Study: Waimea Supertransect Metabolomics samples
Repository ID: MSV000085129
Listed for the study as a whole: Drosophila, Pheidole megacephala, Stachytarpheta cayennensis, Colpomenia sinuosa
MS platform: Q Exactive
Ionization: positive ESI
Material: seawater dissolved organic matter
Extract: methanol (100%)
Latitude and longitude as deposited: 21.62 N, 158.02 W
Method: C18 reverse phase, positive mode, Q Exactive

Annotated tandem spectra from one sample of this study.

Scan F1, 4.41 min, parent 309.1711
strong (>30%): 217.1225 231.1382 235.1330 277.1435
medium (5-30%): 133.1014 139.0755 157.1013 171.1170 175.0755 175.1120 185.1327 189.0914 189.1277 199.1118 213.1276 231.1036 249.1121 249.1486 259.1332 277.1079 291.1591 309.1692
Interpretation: Ion formula C17H25O5+; adduct and structure open. Confidence 1.00.
Peaks:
- 133.1014 C10H13+ loss of C7H12O5
- 139.0755 C8H11O2+ loss of C9H14O3
- 157.1013 C12H13+ loss of C5H12O5
- 171.1170 C13H15+ loss of C4H10O5
- 175.0755 C11H11O2+ loss of C6H14O3
- 175.1120 C12H15O+ loss of C5H10O4
- 185.1327 C14H17+ loss of C3H8O5
- 189.0914 C12H13O2+ loss of C5H12O3
- 189.1277 C13H17O+ loss of C4H8O4
- 199.1118 C14H15O+ loss of C3H10O4
- 213.1276 C15H17O+ loss of C2H8O4
- 217.1225 C14H17O2+ loss of C3H8O3
- 231.1036 C14H15O3+ loss of C3H10O2
- 231.1382 C15H19O2+ loss of C2H6O3
- 235.1330 C14H19O3+ loss of C3H6O2
- 249.1121 C14H17O4+ loss of C3H8O
- 249.1486 C15H21O3+ loss of C2H4O2
- 259.1332 C16H19O3+ loss of CH6O2
- 277.1435 C16H21O4+ loss of CH4O
- 291.1591 C17H23O4+ loss of H2O
- 309.1692 precursor

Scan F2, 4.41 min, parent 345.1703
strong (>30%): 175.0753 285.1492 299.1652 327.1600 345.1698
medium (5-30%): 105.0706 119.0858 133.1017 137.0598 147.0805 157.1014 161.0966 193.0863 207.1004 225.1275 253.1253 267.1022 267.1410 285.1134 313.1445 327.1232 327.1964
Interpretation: Ion formula C20H25O5+; adduct and structure open. Confidence 0.96.
Peaks:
- 105.0706 C8H9+
- 119.0858 C9H11+
- 133.1017 C10H13+
- 137.0598 C8H9O2+
- 147.0805 C10H11O+ loss of C10H14O4
- 157.1014 C12H13+ loss of C8H12O5
- 161.0966 C11H13O+ loss of C9H12O4
- 175.0753 C11H11O2+ loss of C9H14O3
- 193.0863 C11H13O3+ loss of C9H12O2
- 225.1275 C16H17O+ loss of C4H8O4
- 267.1022 C17H15O3+ loss of C3H10O2
- 285.1134 C17H17O4+ loss of C3H8O
- 285.1492 C18H21O3+ loss of C2H4O2
- 299.1652 C19H23O3+ loss of CH2O2
- 313.1445 C19H21O4+ loss of CH4O
- 327.1600 C20H23O4+ loss of H2O
- 345.1698 precursor

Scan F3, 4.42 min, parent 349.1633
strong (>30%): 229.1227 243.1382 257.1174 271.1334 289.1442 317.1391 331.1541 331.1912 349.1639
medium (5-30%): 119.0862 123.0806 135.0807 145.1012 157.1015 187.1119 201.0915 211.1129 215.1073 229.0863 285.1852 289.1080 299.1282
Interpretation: Ion formula C19H25O6+; adduct and structure open. Confidence 1.00.
Peaks:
- 119.0862 C9H11+
- 123.0806 C8H11O+
- 135.0807 C9H11O+
- 145.1012 C11H13+
- 157.1015 C12H13+ loss of C7H12O6
- 187.1119 C13H15O+ loss of C6H10O5
- 201.0915 C13H13O2+ loss of C6H12O4
- 211.1129 C15H15O+ loss of C4H10O5
- 215.1073 C14H15O2+ loss of C5H10O4
- 229.0863 C14H13O3+ loss of C5H12O3
- 229.1227 C15H17O2+ loss of C4H8O4
- 243.1382 C16H19O2+ loss of C3H6O4
- 257.1174 C16H17O3+ loss of C3H8O3
- 271.1334 C17H19O3+ loss of C2H6O3
- 289.1080 C16H17O5+ loss of C3H8O
- 289.1442 C17H21O4+ loss of C2H4O2
- 299.1282 C18H19O4+ loss of CH6O2
- 317.1391 C18H21O5+ loss of CH4O
- 331.1541 C19H23O5+ loss of H2O
- 349.1639 precursor
